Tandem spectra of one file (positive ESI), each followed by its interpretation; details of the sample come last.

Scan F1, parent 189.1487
67.0547 = 107 "C5H7+" | 71.0496 = 999 "C4H7O+" | 85.0650 = 253 "C5H9O+" | 93.0700 = 155 "C7H9+ (loss of C3H12O3)" | 103.9557 = 130 | 105.9631 = 329 | 107.0857 = 171 "C8H11+ (loss of C2H10O3)" | 111.0806 = 268 "C7H11O+ (loss of C3H10O2)" | 121.9663 = 572 | 125.0964 = 173 "C8H13O+ (loss of C2H8O2)" | 135.1171 = 208 "C10H15+ (loss of 3 H2O)" | 149.9531 = 140 | 166.9819 = 107 | 171.1383 = 470 "C10H19O2+ (loss of H2O)"
Annotation: C10H21O3+; most likely C10H20O3 as [M+H]+. No structure assigned. Eluted at 2.2 min.
Structure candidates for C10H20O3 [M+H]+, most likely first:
  10-Hydroxydecanoic acid, O=C(O)CCCCCCCCCO: 0.06
  2,6-Dimethyl-7-octene-2,3,6-triol, C=CC(C)(O)CCC(O)C(C)(C)O: 0.04
  none of these: 0.90

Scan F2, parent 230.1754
95.0856 = 153 "C7H11+" | 97.0649 = 139 "C6H9O+" | 121.1013 = 272 "C9H13+" | 121.9664 = 130 | 123.0807 = 138 "C8H11O+" | 137.0962 = 132 "C9H13O+ (loss of C3H11NO2)" | 149.1326 = 141 "C11H17+ (loss of CH7NO3)" | 167.1432 = 200 "C11H19O+ (loss of CH5NO2)" | 177.1276 = 333 "C12H17O+ (loss of 2 H2O + NH3)" | 195.1382 = 999 "C12H19O2+ (loss of H2O + NH3)" | 206.9440 = 152 | 208.9554 = 159 | 213.1489 = 232 "C12H21O3+ (loss of NH3)" | 230.1760 = 214 "precursor"
Annotation: C12H24NO3+; most likely C12H20O3 as [M+NH4]+. No structure assigned. Eluted at 3.6 min.

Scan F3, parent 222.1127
58.0657 = 530 "C3H8N+" | 91.0544 = 162 "C7H7+" | 93.0701 = 225 "C7H9+" | 101.0599 = 132 "C5H9O2+" | 113.9639 = 472 | 119.0493 = 508 "C8H7O+" | 121.0650 = 144 "C8H9O+" | 135.0443 = 135 "C8H7O2+ (loss of C4H9NO)" | 141.9589 = 490 | 149.0236 = 160 "C8H5O3+ (loss of C4H11N)" | 159.9694 = 225 | 165.0549 = 315 "C9H9O3+ (loss of C3H7N)" | 178.1229 = 487 "C11H16NO+ (loss of CO2)" | 222.1128 = 999 "precursor"
Annotation: Ion formula C12H16NO3+; adduct and structure open. Eluted at 2.3 min.

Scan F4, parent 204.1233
81.0702 = 301 "C6H9+" | 95.0856 = 110 "C7H11+" | 109.0650 = 931 "C7H9O+ (loss of C2H9NO3)" | 123.0806 = 422 "C8H11O+ (loss of CH7NO3)" | 125.0963 = 82 "C8H13O+ (loss of CH5NO3)" | 127.0756 = 146 "C7H11O2+ (loss of C2H7NO2)" | 128.9509 = 118 | 135.9457 = 88 | 141.0912 = 225 "C8H13O2+ (loss of CH5NO2)" | 151.0757 = 176 "C9H11O2+ (loss of 2 H2O + NH3)" | 163.9404 = 155 | 169.0862 = 999 "C9H13O3+ (loss of H2O + NH3)" | 170.0894 = 88 | 187.0965 = 246 "C9H15O4+ (loss of NH3)"
Annotation: C9H18NO4+; most likely C9H14O4 as [M+NH4]+. No structure assigned. Eluted at 2.2 min.
Structure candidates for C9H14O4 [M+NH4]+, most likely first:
  3-(2,2-dimethyl-5-oxooxolan-3-yl)propanoic acid, CC1(C)OC(=O)CC1CCC(=O)O: 0.06
  3-hydroxy-5,5-dimethyl-3-(2-oxopropyl)oxolan-2-one, CC(=O)CC1(O)CC(C)(C)OC1=O: 0.04
  none of these: 0.90

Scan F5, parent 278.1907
80.9481 = 58 | 84.0810 = 100 "C5H10N+" | 90.9767 = 40 | 91.0543 = 302 "C7H7+" | 105.0700 = 252 "C8H9+" | 117.0700 = 235 "C9H9+" | 149.0235 = 98 | 155.0858 = 71 "C12H11+" | 179.0855 = 40 "C14H11+ (loss of C6H13N)" | 191.0858 = 122 "C15H11+ (loss of C5H13N)" | 218.1092 = 49 "C17H14+•" | 233.1328 = 349 "C18H17+ (loss of C2H7N)" | 234.1363 = 85 | 278.1907 = 999 "precursor"
Annotation: Ion formula C20H24N+; adduct and structure open. Class: Dibenzocycloheptenes. Eluted at 4.4 min.

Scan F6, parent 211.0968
89.0598 = 31 | 105.0336 = 519 "C7H5O+" | 106.0370 = 33 | 125.0962 = 25 | 149.0599 = 999 "C9H9O2+ (loss of C2H6O2)" | 150.0633 = 106 | 151.1119 = 44
Annotation: C11H15O4+; most likely C11H14O4 as [M+H]+. No structure assigned. Class: Benzene and substituted derivatives. Eluted at 3.1 min.
Structure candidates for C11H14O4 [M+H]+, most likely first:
  2-(2-Hydroxyethoxy)ethyl benzoate, O=C(OCCOCCO)c1ccccc1: 0.57
  none of these: 0.43

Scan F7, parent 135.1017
59.0497 = 139 "C3H7O+ (loss of C3H8O2)" | 67.0414 = 96 | 73.0288 = 28 | 73.0652 = 999 "C4H9O+ (loss of C2H6O2)" | 74.0685 = 39 | 85.0517 = 261 | 89.0599 = 136 "C4H9O2+ (loss of C2H6O)" | 91.0544 = 67 | 91.8922 = 22 | 95.0359 = 71 | 113.0466 = 363
Annotation: C6H15O3+; most likely C6H14O3 as [M+H]+. No structure assigned. Eluted at 2.8 min.

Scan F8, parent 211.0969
81.0701 = 26 | 89.0599 = 29 | 95.0493 = 25 | 95.0857 = 31 | 105.0337 = 530 "C7H5O+" | 106.0370 = 42 | 109.1014 = 24 | 123.0805 = 23 | 149.0600 = 999 "C9H9O2+ (loss of C2H6O2)" | 150.0633 = 131
Annotation: C11H15O4+; most likely C11H14O4 as [M+H]+. No structure assigned. Class: Benzene and substituted derivatives. Eluted at 3.9 min.
Structure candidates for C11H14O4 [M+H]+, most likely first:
  2-(2-Hydroxyethoxy)ethyl benzoate, O=C(OCCOCCO)c1ccccc1: 0.56
  none of these: 0.44

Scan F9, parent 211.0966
89.0599 = 21 | 105.0337 = 555 "C7H5O+" | 106.0370 = 50 | 149.0600 = 999 "C9H9O2+ (loss of C2H6O2)" | 150.0633 = 112
Annotation: C11H15O4+; most likely C11H14O4 as [M+H]+. No structure assigned. Eluted at 2.4 min.
Structure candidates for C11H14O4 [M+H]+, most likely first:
  2-(2-Hydroxyethoxy)ethyl benzoate, O=C(OCCOCCO)c1ccccc1: 0.57
  none of these: 0.43

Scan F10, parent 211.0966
89.0598 = 22 | 105.0337 = 511 "C7H5O+" | 106.0370 = 41 | 123.0806 = 22 | 149.0599 = 999 "C9H9O2+ (loss of C2H6O2)" | 150.0632 = 104 | 153.0914 = 20 | 192.1204 = 21 | 195.1229 = 27
Annotation: C11H15O4+; most likely C11H14O4 as [M+H]+. No structure assigned. Eluted at 4.3 min.
Structure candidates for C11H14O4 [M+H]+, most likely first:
  2-(2-Hydroxyethoxy)ethyl benzoate, O=C(OCCOCCO)c1ccccc1: 0.56
  none of these: 0.44

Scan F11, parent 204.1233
81.0701 = 323 "C6H9+" | 109.0650 = 999 "C7H9O+ (loss of C2H9NO3)" | 110.0682 = 113 | 123.0806 = 720 "C8H11O+ (loss of CH7NO3)" | 125.0962 = 110 "C8H13O+ (loss of CH5NO3)" | 127.0755 = 143 "C7H11O2+ (loss of C2H7NO2)" | 128.9509 = 236 | 141.0913 = 299 "C8H13O2+ (loss of CH5NO2)" | 149.0237 = 169 | 151.0755 = 276 "C9H11O2+ (loss of 2 H2O + NH3)" | 162.9566 = 140 | 163.9406 = 214 | 169.0862 = 856 "C9H13O3+ (loss of H2O + NH3)" | 187.0968 = 508 "C9H15O4+ (loss of NH3)"
Annotation: C9H18NO4+; most likely C9H14O4 as [M+NH4]+. No structure assigned. Eluted at 2.0 min.

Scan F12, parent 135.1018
55.9349 = 29 | 59.0497 = 148 "C3H7O+ (loss of C3H8O2)" | 67.0414 = 49 | 73.0288 = 27 | 73.0652 = 999 "C4H9O+ (loss of C2H6O2)" | 74.0686 = 46 | 79.0544 = 25 | 85.0518 = 122 | 89.0599 = 179 "C4H9O2+ (loss of C2H6O)" | 90.9479 = 34 | 91.0543 = 88 | 95.0360 = 36 | 97.0078 = 20 | 113.0466 = 190
Annotation: C6H15O3+; most likely C6H14O3 as [M+H]+. No structure assigned. Eluted at 2.1 min.

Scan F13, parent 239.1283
57.0704 = 29 | 59.0497 = 563 "C3H7O+" | 89.0599 = 108 "C4H9O2+" | 90.9766 = 49 | 100.1122 = 33 | 101.0598 = 66 "C5H9O2+" | 105.0337 = 999 "C7H5O+" | 106.0370 = 48 | 123.0805 = 86 "C8H11O+" | 133.0862 = 44 "C6H13O3+" | 137.0599 = 37 | 149.0600 = 47 "C9H9O2+ (loss of C4H10O2)" | 163.0755 = 912 "C10H11O2+ (loss of C3H8O2)" | 164.0789 = 120
Annotation: C13H19O4+; most likely C13H18O4 as [M+H]+. No structure assigned. Eluted at 4.5 min.
Structure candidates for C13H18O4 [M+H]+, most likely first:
  2-[2-(2-methoxyethoxy)ethoxy]-1-phenylethanone, COCCOCCOCC(=O)c1ccccc1: 0.14
  1-(2-hydroxypropoxy)propan-2-yl benzoate, CC(O)COCC(C)OC(=O)c1ccccc1: 0.09
  none of these: 0.77

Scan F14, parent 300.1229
81.0701 = 55 "C6H9+" | 89.0599 = 200 | 95.0857 = 59 "C7H11+" | 123.0805 = 47 "C8H11O+" | 133.0861 = 58 | 163.0754 = 72 "C10H11O2+" | 186.9123 = 93 | 249.1851 = 49 | 267.1958 = 129 | 268.0970 = 999 "C16H14NO3+ (loss of CH4O)" | 269.1005 = 186 | 283.1755 = 108 | 286.1077 = 408 "C16H16NO4+ (loss of CH2)" | 287.1115 = 70
Annotation: C17H18NO4+; most likely C17H17NO4 as [M+H]+. No structure assigned. Eluted at 4.4 min.

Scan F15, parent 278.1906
58.0657 = 39 "C3H8N+ dimethyliminium" | 84.0810 = 94 "C5H10N+" | 91.0543 = 370 "C7H7+ benzyl/tropylium" | 105.0700 = 294 "C8H9+" | 117.0700 = 295 "C9H9+" | 118.0733 = 28 | 129.0700 = 29 "C10H9+" | 155.0857 = 82 "C12H11+" | 191.0857 = 122 "C15H11+ (loss of C5H13N)" | 205.1016 = 49 "C16H13+ (loss of C4H11N)" | 218.1093 = 63 "C17H14+•" | 233.1328 = 377 "C18H17+ (loss of C2H7N)" | 234.1361 = 90 | 278.1906 = 999 "precursor"
Annotation: [M+H]+ of Amitriptyline (C20H23N); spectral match. CN(C)CCC=C1c2ccccc2CCc2ccccc21. Eluted at 3.6 min.

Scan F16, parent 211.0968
105.0337 = 498 "C7H5O+" | 106.0371 = 44 | 149.0600 = 999 "C9H9O2+ (loss of C2H6O2)" | 150.0632 = 126
Annotation: C11H15O4+; most likely C11H14O4 as [M+H]+. No structure assigned. Class: Benzene and substituted derivatives. Eluted at 4.1 min.
Structure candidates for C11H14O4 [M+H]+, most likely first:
  2-(2-Hydroxyethoxy)ethyl benzoate, O=C(OCCOCCO)c1ccccc1: 0.57
  none of these: 0.43

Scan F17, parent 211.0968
95.0493 = 21 | 105.0337 = 545 "C7H5O+" | 106.0370 = 43 | 149.0600 = 999 "C9H9O2+ (loss of C2H6O2)" | 150.0633 = 114
Annotation: C11H15O4+; most likely C11H14O4 as [M+H]+. No structure assigned. Eluted at 3.8 min.
Structure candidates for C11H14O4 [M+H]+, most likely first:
  2-(2-Hydroxyethoxy)ethyl benzoate, O=C(OCCOCCO)c1ccccc1: 0.57
  none of these: 0.43

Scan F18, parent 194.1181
58.0656 = 158 "C3H8N+" | 59.0497 = 55 "C3H7O+" | 73.0288 = 60 "C3H5O2+" | 89.0598 = 267 | 108.9610 = 43 | 109.9589 = 155 | 130.0170 = 72 | 131.9512 = 55 | 133.0862 = 81 | 135.0442 = 490 "C8H7O2+ (loss of C3H9N)" | 135.1170 = 96 "C10H15+ (loss of CHNO2)" | 149.9616 = 90 | 172.9775 = 81 | 194.1177 = 999 "precursor"
Annotation: Ion formula C11H16NO2+; adduct and structure open. Eluted at 3.7 min.
Structure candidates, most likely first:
  (3-carboxyphenyl)methyl-trimethylazanium, C[N+](C)(C)Cc1cccc(C(=O)O)c1 as [M]+: 0.22
  (4-carboxyphenyl)methyl-trimethylazanium, C[N+](C)(C)Cc1ccc(C(=O)O)cc1 as [M]+: 0.17
  1,3-Benzodioxolylbutanamine, CCC(N)Cc1ccc2c(c1)OCO2 as [M+H]+: 0.11
  C[N+](C)(C)CC(=O)c1ccc(O)cc1 as [M]+ (in silico): 0.03
  none of these: 0.47

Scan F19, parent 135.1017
55.9350 = 37 | 59.0497 = 161 "C3H7O+ (loss of C3H8O2)" | 67.0414 = 93 | 73.0288 = 43 "C3H5O2+ (loss of C3H10O)" | 73.0652 = 999 "C4H9O+ (loss of C2H6O2)" | 74.0685 = 61 | 81.0701 = 33 | 85.0517 = 212 | 89.0599 = 176 "C4H9O2+ (loss of C2H6O)" | 90.9478 = 34 | 91.0544 = 94 | 91.8908 = 24 | 95.0359 = 98 | 113.0465 = 344
Annotation: C6H15O3+; most likely C6H14O3 as [M+H]+. No structure assigned. Eluted at 2.4 min.

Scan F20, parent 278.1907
84.0810 = 77 "C5H10N+" | 91.0544 = 330 "C7H7+" | 105.0701 = 273 "C8H9+" | 117.0701 = 238 "C9H9+" | 149.0237 = 41 | 155.0858 = 68 "C12H11+" | 191.0858 = 119 "C15H11+ (loss of C5H13N)" | 201.0466 = 29 | 205.1018 = 45 "C16H13+ (loss of C4H11N)" | 218.1094 = 47 "C17H14+•" | 219.0573 = 183 | 233.1329 = 345 "C18H17+ (loss of C2H7N)" | 234.1361 = 77 | 278.1908 = 999 "precursor"
Annotation: Ion formula C20H24N+; adduct and structure open. Eluted at 4.0 min.

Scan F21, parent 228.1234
58.0657 = 36 | 101.0599 = 47 "C5H9O2+" | 105.0337 = 223 "C7H5O+" | 106.0370 = 41 | 109.0650 = 60 "C7H9O+" | 113.0600 = 35 | 123.0807 = 57 "C8H11O+" | 147.1169 = 61 | 149.0600 = 999 "C9H9O2+ (loss of C2H9NO2)" | 150.0632 = 117 | 151.1122 = 65 "C10H15O+ (loss of CH3NO3)" | 163.9403 = 101 | 163.9650 = 53 | 193.1227 = 41
Annotation: C11H18NO4+; most likely C11H14O4 as [M+NH4]+. No structure assigned. Class: Benzene and substituted derivatives. Eluted at 2.6 min.
Structure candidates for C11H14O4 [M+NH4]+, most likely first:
  2-(2-Hydroxyethoxy)ethyl benzoate, O=C(OCCOCCO)c1ccccc1: 0.59
  none of these: 0.41

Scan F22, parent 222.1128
58.0657 = 567 "C3H8N+" | 91.0543 = 154 "C7H7+" | 93.0701 = 228 "C7H9+" | 101.0600 = 127 "C5H9O2+" | 113.9639 = 489 | 119.0493 = 448 "C8H7O+" | 121.0650 = 179 "C8H9O+" | 135.0443 = 172 "C8H7O2+ (loss of C4H9NO)" | 141.9589 = 452 | 149.0234 = 139 "C8H5O3+ (loss of C4H11N)" | 159.9694 = 203 | 165.0550 = 305 "C9H9O3+ (loss of C3H7N)" | 178.1230 = 445 "C11H16NO+ (loss of CO2)" | 222.1128 = 999 "precursor"
Annotation: Ion formula C12H16NO3+; adduct and structure open. Eluted at 2.1 min.

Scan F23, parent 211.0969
95.0492 = 26 | 105.0337 = 544 "C7H5O+" | 106.0370 = 41 | 123.0805 = 25 | 149.0600 = 999 "C9H9O2+ (loss of C2H6O2)" | 150.0633 = 126 | 195.1232 = 20
Annotation: C11H15O4+; most likely C11H14O4 as [M+H]+. No structure assigned. Class: Benzene and substituted derivatives. Eluted at 3.6 min.
Structure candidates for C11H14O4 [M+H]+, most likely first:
  2-(2-Hydroxyethoxy)ethyl benzoate, O=C(OCCOCCO)c1ccccc1: 0.57
  none of these: 0.43

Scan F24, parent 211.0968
59.0497 = 118 "C3H7O+" | 105.0337 = 514 "C7H5O+" | 106.0370 = 49 | 149.0600 = 999 "C9H9O2+ (loss of C2H6O2)" | 150.0633 = 101 | 192.1204 = 20
Annotation: C11H15O4+; most likely C11H14O4 as [M+H]+. No structure assigned. Class: Benzene and substituted derivatives. Eluted at 2.1 min.
Structure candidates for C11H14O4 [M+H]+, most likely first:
  2-(2-Hydroxyethoxy)ethyl benzoate, O=C(OCCOCCO)c1ccccc1: 0.57
  none of these: 0.43

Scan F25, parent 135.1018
55.9350 = 51 | 59.0497 = 165 "C3H7O+ (loss of C3H8O2)" | 67.0414 = 106 | 73.0288 = 50 "C3H5O2+ (loss of C3H10O)" | 73.0652 = 999 "C4H9O+ (loss of C2H6O2)" | 74.0685 = 44 | 85.0517 = 208 | 89.0599 = 143 "C4H9O2+ (loss of C2H6O)" | 90.9478 = 52 | 91.0543 = 153 | 91.8909 = 22 | 95.0360 = 53 | 107.0855 = 21 | 113.0466 = 303
Annotation: C6H15O3+; most likely C6H14O3 as [M+H]+. No structure assigned. Eluted at 2.3 min.

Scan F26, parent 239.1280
57.0341 = 30 | 59.0497 = 516 "C3H7O+" | 60.0813 = 28 | 89.0598 = 77 "C4H9O2+" | 101.0599 = 74 "C5H9O2+" | 105.0337 = 976 "C7H5O+" | 106.0370 = 74 | 121.1014 = 28 | 123.0807 = 70 "C8H11O+" | 133.0860 = 36 | 149.0599 = 57 "C9H9O2+ (loss of C4H10O2)" | 163.0756 = 999 "C10H11O2+ (loss of C3H8O2)" | 164.0790 = 121 | 195.1225 = 29
Annotation: C13H19O4+; most likely C13H18O4 as [M+H]+. No structure assigned. Eluted at 3.3 min.
Structure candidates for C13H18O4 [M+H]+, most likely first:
  2-[2-(2-methoxyethoxy)ethoxy]-1-phenylethanone, COCCOCCOCC(=O)c1ccccc1: 0.14
  1-(2-hydroxypropoxy)propan-2-yl benzoate, CC(O)COCC(C)OC(=O)c1ccccc1: 0.09
  none of these: 0.77

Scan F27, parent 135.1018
55.0549 = 21 | 55.9350 = 24 | 59.0497 = 115 "C3H7O+ (loss of C3H8O2)" | 67.0414 = 105 | 73.0287 = 28 | 73.0652 = 999 "C4H9O+ (loss of C2H6O2)" | 74.0684 = 66 | 81.0702 = 46 "C6H9+ (loss of 3 H2O)" | 85.0517 = 200 | 89.0599 = 146 "C4H9O2+ (loss of C2H6O)" | 91.0544 = 83 | 95.0360 = 82 | 95.0857 = 45 | 113.0466 = 345
Annotation: C6H15O3+; most likely C6H14O3 as [M+H]+. No structure assigned. Class: Organooxygen compounds. Eluted at 2.6 min.

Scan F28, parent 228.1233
105.0338 = 204 "C7H5O+" | 105.9348 = 35 | 109.0649 = 41 "C7H9O+" | 123.0806 = 46 "C8H11O+" | 128.9510 = 51 | 149.0600 = 999 "C9H9O2+ (loss of C2H9NO2)" | 150.0633 = 123 | 163.9405 = 163 | 163.9649 = 30 | 169.0864 = 31 | 186.9566 = 70 | 198.0918 = 90 | 211.0965 = 65 "C11H15O4+ (loss of NH3)" | 211.1263 = 44
Annotation: C11H18NO4+; most likely C11H14O4 as [M+NH4]+. No structure assigned. Eluted at 2.2 min.
Structure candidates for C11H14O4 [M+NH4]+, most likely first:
  2-(2-Hydroxyethoxy)ethyl benzoate, O=C(OCCOCCO)c1ccccc1: 0.59
  none of these: 0.41

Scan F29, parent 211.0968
89.0598 = 27 | 105.0337 = 520 "C7H5O+" | 106.0370 = 47 | 149.0600 = 999 "C9H9O2+ (loss of C2H6O2)" | 150.0633 = 107 | 169.0864 = 32
Annotation: C11H15O4+; most likely C11H14O4 as [M+H]+. No structure assigned. Eluted at 2.6 min.
Structure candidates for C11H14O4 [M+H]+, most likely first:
  2-(2-Hydroxyethoxy)ethyl benzoate, O=C(OCCOCCO)c1ccccc1: 0.57
  none of these: 0.43

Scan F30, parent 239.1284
57.0340 = 36 | 59.0497 = 491 "C3H7O+" | 81.0701 = 34 | 89.0598 = 56 "C4H9O2+" | 93.0699 = 43 "C7H9+" | 100.1121 = 33 | 101.0599 = 51 "C5H9O2+" | 105.0336 = 999 "C7H5O+" | 106.0369 = 56 | 123.0805 = 50 "C8H11O+" | 135.1171 = 47 "C10H15+" | 149.0600 = 40 | 163.0756 = 932 "C10H11O2+ (loss of C3H8O2)" | 164.0790 = 107
Annotation: C13H19O4+; most likely C13H18O4 as [M+H]+. No structure assigned. Eluted at 3.9 min.
Structure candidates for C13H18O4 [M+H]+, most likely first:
  2-[2-(2-methoxyethoxy)ethoxy]-1-phenylethanone, COCCOCCOCC(=O)c1ccccc1: 0.14
  1-(2-hydroxypropoxy)propan-2-yl benzoate, CC(O)COCC(C)OC(=O)c1ccccc1: 0.09
  none of these: 0.77

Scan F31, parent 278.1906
80.9481 = 33 | 84.0811 = 61 "C5H10N+" | 91.0544 = 290 "C7H7+" | 105.0700 = 262 "C8H9+" | 117.0701 = 234 "C9H9+" | 149.0236 = 88 | 155.0856 = 57 "C12H11+" | 171.1381 = 73 | 191.0857 = 119 "C15H11+ (loss of C5H13N)" | 205.1016 = 55 "C16H13+ (loss of C4H11N)" | 218.1091 = 57 "C17H14+•" | 233.1329 = 340 "C18H17+ (loss of C2H7N)" | 234.1362 = 76 | 278.1907 = 999 "precursor"
Annotation: Ion formula C20H24N+; adduct and structure open. Eluted at 4.2 min.

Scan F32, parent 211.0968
89.0598 = 25 | 105.0337 = 531 "C7H5O+" | 106.0370 = 42 | 135.0806 = 25 | 149.0600 = 999 "C9H9O2+ (loss of C2H6O2)" | 150.0633 = 115
Annotation: C11H15O4+; most likely C11H14O4 as [M+H]+. No structure assigned. Eluted at 3.3 min.
Structure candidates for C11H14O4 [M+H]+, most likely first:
  2-(2-Hydroxyethoxy)ethyl benzoate, O=C(OCCOCCO)c1ccccc1: 0.57
  none of these: 0.43

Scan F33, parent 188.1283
69.0703 = 147 "C5H9+" | 71.0496 = 154 "C4H7O+" | 83.0857 = 236 "C6H11+" | 93.0701 = 194 "C7H9+ (loss of C2H9NO3)" | 103.9558 = 171 | 107.0857 = 148 "C8H11+ (loss of CH7NO3)" | 111.0806 = 999 "C7H11O+ (loss of C2H7NO2)" | 121.9664 = 788 | 125.0963 = 778 "C8H13O+ (loss of CH5NO2)" | 144.9824 = 173 | 153.0913 = 528 "C9H13O2+ (loss of H2O + NH3)" | 164.9835 = 719 | 166.9816 = 233 | 171.1021 = 176 "C9H15O3+ (loss of NH3)"
Annotation: C9H18NO3+; most likely C9H14O3 as [M+NH4]+. No structure assigned. Eluted at 2.5 min.

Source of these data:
Mass spectrometer: Q Exactive
Preparation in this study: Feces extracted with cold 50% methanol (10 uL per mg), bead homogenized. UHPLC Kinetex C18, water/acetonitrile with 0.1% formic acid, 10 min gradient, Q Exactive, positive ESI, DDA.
Run type: pooled QC
Method: C18 positive mode DDA Q Exactive
Project: Maternal Infant Mouse Antibiotics
Tags: antibiotics, milk
